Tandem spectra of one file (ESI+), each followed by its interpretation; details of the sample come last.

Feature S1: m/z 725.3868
s (> 30 %):
201.124 [C9H17N2O3+]	263.139 [C14H19N2O3+]	300.192 [C14H26N3O4+]
m (5–30 %):
120.081 [C8H10N+]	136.076 [C8H10NO+]	173.129 [C8H17N2O2+]	255.171 [C13H23N2O3+]	261.124 [C14H17N2O3+]	264.142	426.203 [C23H28N3O5+]
w (≤ 5 %):
166.086	202.127	233.129 [C13H17N2O2+]	235.144	346.177 [C18H24N3O4+]	427.205	435.262	463.254
Result: Likely formula C37H52N6O9 ([M+H]+, ion C37H53N6O9+). Class: Carboxylic acids and derivatives. (p = 0.98). tR 234 s.
Candidates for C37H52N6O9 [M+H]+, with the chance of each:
0.10 CC(C)CC(NC(=O)C(N)CO)C(=O)NC(C(=O)NC(Cc1ccc(O)cc1)C(=O)N1CCCC1C(=O)NC(Cc1ccccc1)C(=O)O)C(C)C (in silico)
0.90 none of these

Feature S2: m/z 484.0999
s (> 30 %):
121.029 [C7H5O2+]	219.026	247.021	330.091 [C16H16N3O3S+ loss of C7H6O2S]	364.079 [C16H18N3O3S2+ loss of C7H4O2]
m (5–30 %):
130.065 [C9H8N+]	158.027 [C6H8NO2S+]	158.060 [C10H8NO+]	173.038	173.071 [C10H9N2O+]	197.071 [C12H9N2O+]	231.077 [C12H11N2O3+]	243.059 [C13H11N2OS+]	309.037	365.082	367.042 [C15H15N2O5S2+ loss of C8H7N]	438.095 [C22H20N3O3S2+ loss of CH2O2]	466.089 [C23H20N3O4S2+ loss of H2O]
Result: Likely formula C23H21N3O5S2 ([M+H]+, ion C23H22N3O5S2+). (p = 0.96). tR 285 s.

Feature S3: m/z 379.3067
s (> 30 %):
302.248 [C20H32NO+ loss of CH7N3O]	319.275 [C20H35N2O+ loss of CH4N2O]
m (5–30 %):
156.077 [C6H10N3O2+]	290.248 [C19H32NO+ loss of C2H7N3O]	320.278	344.270 [C21H34N3O+ loss of H2O + NH3]	361.296 [C21H37N4O+ loss of H2O]	379.307 [C21H39N4O2+ precursor]
w (≤ 5 %):
128.082	224.237	303.251	362.300
Result: Composition C21H39N4O2+; not identified further. (p = 0.99). tR 348 s.

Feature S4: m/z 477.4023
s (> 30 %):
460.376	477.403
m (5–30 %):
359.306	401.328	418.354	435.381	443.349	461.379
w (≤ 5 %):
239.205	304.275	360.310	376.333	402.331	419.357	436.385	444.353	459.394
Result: Unassigned. tR 316 s.

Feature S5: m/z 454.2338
s (> 30 %):
120.081 [C8H10N+]	162.092 [C10H12NO+]	309.160 [C19H21N2O2+ loss of C6H11NO3]
m (5–30 %):
144.081 [C10H10N+]	163.095	263.155 [C18H19N2+ loss of C7H13NO5]	265.155 [C14H21N2O3+ loss of C11H11NO2]	291.149 [C19H19N2O+ loss of C6H13NO4]	310.163	337.155 [C20H21N2O3+ loss of C5H11NO2]
w (≤ 5 %):
101.060	105.070	111.080	123.042	123.081	219.149	307.167	413.267
Result: Likely formula C25H31N3O5 ([M+H]+, ion C25H32N3O5+). (p = 0.97). tR 301 s.
Candidates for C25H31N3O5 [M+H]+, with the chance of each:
0.13 CC(C)C(NC(=O)C(Cc1ccccc1)NC(=O)C(Cc1ccccc1)NCC=O)C(=O)O (in silico)
0.04 CC(=O)NC(Cc1ccccc1)C(=O)NC(Cc1ccccc1)C(=O)NC(C(=O)O)C(C)C (in silico)
0.83 none of these

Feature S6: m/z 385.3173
s (> 30 %):
385.318 [C20H41N4O3+ precursor]
m (5–30 %):
113.071 [C5H9N2O+]	158.093 [C6H12N3O2+]	368.291 [C20H38N3O3+ loss of NH3]
w (≤ 5 %):
101.060 [C5H9O2+]	112.087 [C5H10N3+]	115.087 [C5H11N2O+]	116.071 [C5H10NO2+]	123.042	123.080 [C8H11O+]	130.065 [C9H8N+]	137.057	175.119 [C6H15N4O2+]	255.120	325.285 [C19H37N2O2+ loss of CH4N2O]	326.270 [C19H36NO3+ loss of CH5N3]	366.312	367.309
Result: Likely formula C20H40N4O3 ([M+H]+, ion C20H41N4O3+). (p = 0.94). tR 375 s.
Candidates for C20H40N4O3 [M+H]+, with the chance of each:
0.21 C14:0 N-Acyl Arginine, CCCCCCCCCCCCCC(=O)NC(CCCN=C(N)N)C(=O)O
0.79 none of these

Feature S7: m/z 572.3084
s (> 30 %):
158.097 [C11H12N+]	185.108 [C12H13N2+]	314.150 [C17H20N3O3+]	342.145 [C18H20N3O4+]	352.187 [C17H26N3O5+]
m (5–30 %):
132.102 [C6H14NO2+]	156.081 [C11H10N+]	159.093 [C10H11N2+]	159.099	186.111	196.076 [C13H10NO+]	213.087 [C9H13N2O4+]	231.171 [C11H23N2O3+]	284.124 [C12H18N3O5+]	325.119 [C18H17N2O4+]	343.149	398.195	441.214 [C23H29N4O5+ loss of C6H13NO2]
Result: Likely formula C29H41N5O7 ([M+H]+, ion C29H42N5O7+). (p = 0.95). tR 235 s.

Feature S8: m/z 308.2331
s (> 30 %):
248.201 [C16H26NO+ loss of CH4N2O]	308.233 [C17H30N3O2+ precursor]
m (5–30 %):
290.223 [C17H28N3O+ loss of H2O]
w (≤ 5 %):
121.101	123.080 [C8H11O+ loss of C9H19N3O]	128.082 [C5H10N3O+ loss of C12H20O]	138.066	219.989	220.992	221.985	230.191	249.185	249.205	262.019	263.011	267.121	278.210	291.226
Result: Likely formula C17H29N3O2 ([M+H]+, ion C17H30N3O2+). (p = 0.80). tR 312 s.
Candidates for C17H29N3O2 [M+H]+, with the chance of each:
0.14 CCCCCCCCCC1N=C(N)N2CCCC2=C1C(=O)O
0.86 none of these

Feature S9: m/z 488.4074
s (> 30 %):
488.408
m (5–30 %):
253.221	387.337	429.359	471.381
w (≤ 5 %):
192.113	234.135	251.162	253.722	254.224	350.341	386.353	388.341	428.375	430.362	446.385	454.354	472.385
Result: Not annotated. tR 359 s.

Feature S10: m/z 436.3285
s (> 30 %):
155.093 [C6H11N4O+]	418.318 [C23H40N5O2+ loss of H2O]	436.329 [C23H42N5O3+ precursor]
m (5–30 %):
110.071 [C5H8N3+]	112.087 [C5H10N3+]	113.071 [C5H9N2O+]	114.055 [C5H8NO2+]	128.082 [C5H10N3O+]	138.066 [C6H8N3O+]	156.077 [C6H10N3O2+]	350.317 [C21H40N3O+ loss of C2H2N2O2]	359.269 [C22H35N2O2+ loss of CH7N3O]	392.339 [C22H42N5O+ loss of CO2]	401.291 [C23H37N4O2+ loss of H2O + NH3]	419.301 [C23H39N4O3+ loss of NH3]	419.326 [C23H41N5O2+•]
w (≤ 5 %):
281.259 [C17H33N2O+ loss of C6H9N3O2]	391.307 [C22H39N4O2+ loss of CH3NO]
Result: Likely formula C23H41N5O3 ([M+H]+, ion C23H42N5O3+). (p = 0.75). tR 398 s.
Candidates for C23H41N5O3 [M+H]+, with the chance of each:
0.31 NC(N)=NCC(=CC(=O)O)C(CCCCCCCCCCCCCO)NC1=NC=CC1
0.69 none of these

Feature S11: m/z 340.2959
s (> 30 %):
280.264 [C18H34NO+ loss of CH4N2O]	340.296 [C19H38N3O2+ precursor]
w (≤ 5 %):
281.267
Result: Likely formula C19H37N3O2 ([M+H]+, ion C19H38N3O2+). (p = 0.96). tR 400 s.
Candidates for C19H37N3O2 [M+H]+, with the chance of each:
0.08 CCCCCCCCCCCCCCC(=CC(=O)O)CN=C(N)N (in silico)
0.06 18-(diaminomethylideneamino)octadec-9-enoic acid, NC(N)=NCCCCCCCCC=CCCCCCCCC(=O)O
0.86 none of these

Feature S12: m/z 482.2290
s (> 30 %):
120.081 [C8H10N+]	293.165 [C19H21N2O+ loss of C7H11NO5]	337.155 [C20H21N2O3+ loss of C6H11NO3]
m (5–30 %):
146.097 [C10H12N+]	190.086 [C11H12NO2+]	338.159
w (≤ 5 %):
101.060	121.084	131.070	144.081 [C10H10N+]	222.128	291.171 [C16H23N2O3+ loss of C10H9NO3]	294.169	321.160
Result: Likely formula C26H31N3O6 ([M+H]+, ion C26H32N3O6+). (p = 0.87). tR 301 s.

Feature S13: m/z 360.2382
s (> 30 %):
126.055 [C6H8NO2+]	144.066 [C6H10NO3+]	294.207 [C17H28NO3+ loss of CH6O3]
m (5–30 %):
324.217 [C18H30NO4+ loss of 2 H2O]	342.228 [C18H32NO5+ loss of H2O]
w (≤ 5 %):
108.044	109.029	145.069	162.076	163.148	198.185	264.196	276.196	282.207	295.210	360.238 [C18H34NO6+ precursor]
Result: Composition C18H34NO6+; not identified further. (p = 1.00). tR 272 s.

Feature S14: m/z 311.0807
s (> 30 %):
156.011 [C6H6NO2S+ from *S(=O)(=O)c1ccc(N)cc1]	311.081 [C12H15N4O4S+ precursor]
m (5–30 %):
108.044 [C6H6NO+]	156.077 [C6H10N3O2+ from *Nc1cc(OC)nc(OC)n1]	218.023 [C6H8N3O4S+ from *S(=O)(=O)Nc1cc(OC)nc(OC)n1]	245.103 [C12H13N4O2+ loss of H2O2S]
w (≤ 5 %):
155.069	157.015	157.080	236.034	246.107
Result: Neutral formula C12H14N4O4S ([M+H]+); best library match Sulfadimethoxine, SMILES COc1cc(NS(=O)(=O)c2ccc(N)cc2)nc(OC)n1. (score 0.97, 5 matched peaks). tR 231 s.

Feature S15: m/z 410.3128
s (> 30 %):
112.087 [C5H10N3+]	114.055 [C5H8NO2+]	324.301 [C19H38N3O+ loss of C2H2N2O2]	366.323 [C20H40N5O+ loss of CO2]
m (5–30 %):
210.222 [C14H28N+]	255.243 [C15H31N2O+ loss of C6H9N3O2]	280.239 [C16H30N3O+ loss of C5H10N2O2]	307.275 [C19H35N2O+ loss of C2H5N3O2]	325.305	349.297 [C20H37N4O+ loss of CH3NO2]	367.326	410.313 [C21H40N5O3+ precursor]
w (≤ 5 %):
115.058	138.066 [C6H8N3O+]	253.221	279.280 [C18H35N2+ loss of C3H5N3O3]	306.291	365.292 [C20H37N4O2+ loss of CH3NO]
Result: Best formula C21H39N5O3 as [M+H]+; not identified further. tR 376 s.

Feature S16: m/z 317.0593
s (> 30 %):
255.059 [C14H11N2OS+ loss of CH2O3]	299.049 [C15H11N2O3S+ loss of H2O]	317.059 [C15H13N2O4S+ precursor]
m (5–30 %):
195.055 [C12H7N2O+ loss of C3H6O3S]	222.079	227.064 [C13H11N2S+ loss of C2H2O4]	253.043 [C14H9N2OS+ loss of CH2O2 + H2O]	256.062
w (≤ 5 %):
107.049	160.022 [C9H6NS+ loss of C6H7NO4]	240.035	254.050	300.052
Result: Likely formula C15H12N2O4S ([M+H]+, ion C15H13N2O4S+). (p = 0.98). tR 234 s.

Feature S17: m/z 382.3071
s (> 30 %):
140.082 [C6H10N3O+]	322.274 [C20H36NO2+ loss of CH4N2O]	382.307 [C21H40N3O3+ precursor]
m (5–30 %):
124.087 [C6H10N3+]	323.278	364.296 [C21H38N3O2+ loss of H2O]
w (≤ 5 %):
100.076	123.042	137.057	141.085	304.264	346.286 [C21H36N3O+ loss of 2 H2O]	365.300
Result: Composition C21H40N3O3+; not identified further. (p = 0.99). tR 394 s.

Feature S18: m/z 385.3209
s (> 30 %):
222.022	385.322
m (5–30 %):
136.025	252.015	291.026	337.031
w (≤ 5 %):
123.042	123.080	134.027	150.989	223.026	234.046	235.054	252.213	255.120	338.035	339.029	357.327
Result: No annotation. tR 339 s.

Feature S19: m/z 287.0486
s (> 30 %):
144.012 [C5H6NO2S+ loss of C9H5NO]	144.045 [C9H6NO+ loss of C5H5NO2S]	287.049 [C14H11N2O3S+ precursor]
w (≤ 5 %):
145.048	245.128
Result: Likely formula C14H10N2O3S ([M+H]+, ion C14H11N2O3S+). (p = 0.97). tR 316 s.
Candidates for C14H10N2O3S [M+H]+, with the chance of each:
0.07 methyl 2-(1H-indole-3-carbonyl)-1,3-thiazole-4-carboxylate, COC(=O)c1csc(C(=O)c2c[nH]c3ccccc23)n1
0.05 Cc1sc(C(=O)c2c[nH]c3ccccc23)nc1C(=O)O
0.05 O=C(O)c1csc(CC(=O)c2c[nH]c3ccccc23)n1 (in silico)
0.03 O=C(O)Cc1csc(C(=O)c2c[nH]c3ccccc23)n1 (in silico)
0.80 none of these

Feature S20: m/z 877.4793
s (> 30 %):
833.454	877.480 [C43H66N8NaO10+ precursor]
m (5–30 %):
730.411 [C34H57N7NaO9+ loss of C9H9NO]	834.457
w (≤ 5 %):
129.102	518.295	686.386	833.534	859.468 [C43H64N8NaO9+ loss of H2O]
Result: Likely formula C43H66N8O10 ([M+Na]+, ion C43H66N8NaO10+). (p = 0.96). tR 227 s.

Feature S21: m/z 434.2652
s (> 30 %):
120.081 [C8H10N+]	162.092 [C10H12NO+]	275.176 [C16H23N2O2+ loss of C7H13NO3]
m (5–30 %):
128.107 [C7H14NO+]	163.095	229.170 [C15H21N2+]	245.186 [C12H25N2O3+ loss of C11H11NO2]	257.165 [C16H21N2O+ loss of C7H15NO4]	276.179	285.160 [C17H21N2O2+ loss of C6H15NO3]	303.170 [C17H23N2O3+ loss of C6H13NO2]
w (≤ 5 %):
101.060	123.080	144.081	247.181	287.197 [C14H27N2O4+ loss of C9H9NO]
Result: Likely formula C23H35N3O5 ([M+H]+, ion C23H36N3O5+). (p = 0.99). tR 306 s.

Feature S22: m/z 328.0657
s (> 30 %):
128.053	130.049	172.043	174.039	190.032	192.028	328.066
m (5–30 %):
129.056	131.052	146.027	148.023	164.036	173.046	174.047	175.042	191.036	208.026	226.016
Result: No annotation. tR 319 s.

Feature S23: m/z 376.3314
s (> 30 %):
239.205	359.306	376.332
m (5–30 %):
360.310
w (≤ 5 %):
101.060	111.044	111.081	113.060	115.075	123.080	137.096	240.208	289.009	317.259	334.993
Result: Unknown. tR 317 s.

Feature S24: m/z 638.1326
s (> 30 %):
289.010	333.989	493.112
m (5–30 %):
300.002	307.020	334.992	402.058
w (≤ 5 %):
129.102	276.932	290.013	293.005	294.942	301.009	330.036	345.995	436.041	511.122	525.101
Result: Not annotated. tR 227 s.

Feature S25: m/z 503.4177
s (> 30 %):
486.392 [C26H52N3O5+ loss of NH3]	503.418 [C26H55N4O5+ precursor]
m (5–30 %):
385.321 [C25H41N2O+ loss of CH14N2O4]	427.343	444.370 [C25H50NO5+ loss of CH5N3]	461.396 [C25H53N2O5+ loss of CH2N2]	469.365	487.395
w (≤ 5 %):
252.213	330.290	386.325	402.348	428.347	445.373	462.399	470.368	485.408
Result: Level 4: C26H54N4O5 | [M+H]+. tR 330 s.

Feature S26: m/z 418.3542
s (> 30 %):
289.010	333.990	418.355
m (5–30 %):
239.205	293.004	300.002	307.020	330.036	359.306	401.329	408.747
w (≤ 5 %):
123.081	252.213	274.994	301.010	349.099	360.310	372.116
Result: Unassigned. tR 323 s.

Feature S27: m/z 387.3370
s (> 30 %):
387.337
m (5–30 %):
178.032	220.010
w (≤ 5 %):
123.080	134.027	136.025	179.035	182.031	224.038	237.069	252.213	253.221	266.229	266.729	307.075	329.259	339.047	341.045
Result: No annotation. tR 369 s.

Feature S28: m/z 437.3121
s (> 30 %):
333.290 [C21H37N2O+ loss of C2H4N2O3]	437.312 [C23H41N4O4+ precursor]
m (5–30 %):
333.990	334.274 [C21H36NO2+ loss of C2H5N3O2]	334.294	375.312 [C22H39N4O+ loss of CH2O3]	376.296 [C22H38N3O2+ loss of CH3NO2]	393.323 [C22H41N4O2+ loss of CO2]	420.286 [C23H38N3O4+ loss of NH3]	420.332
w (≤ 5 %):
113.060	113.071	123.081 [C8H11O+]	289.009	315.280	316.264 [C21H34NO+ loss of C2H7N3O3]	376.316	378.264 [C22H36NO4+ loss of CH5N3]
Result: Ion formula probably C23H41N4O4+. (p = 0.79). tR 407 s.

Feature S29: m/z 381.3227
s (> 30 %):
304.264 [C20H34NO+ loss of CH7N3O]	321.290 [C20H37N2O+ loss of CH4N2O]
m (5–30 %):
156.077 [C6H10N3O2+]	292.264 [C19H34NO+ loss of C2H7N3O]	322.293	346.286 [C21H36N3O+ loss of H2O + NH3]	363.312 [C21H39N4O+ loss of H2O]	381.323 [C21H41N4O2+ precursor]
w (≤ 5 %):
226.253	305.267	364.316
Result: Ion formula probably C21H41N4O2+. (p = 0.87). tR 376 s.

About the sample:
Organism or sample type: Pseudomonas sp. GV058
Acquired on: Q Exactive
Preparation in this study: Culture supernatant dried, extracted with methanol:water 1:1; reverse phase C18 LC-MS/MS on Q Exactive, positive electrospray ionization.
Run details: material: culture supernatant; method: C18 reverse phase, positive mode, Q Exactive; extract: methanol-water (1:1); medium: R2A; strain: Pseudomonas sp. GV058
Title: Populus trees 153 microbial isolates
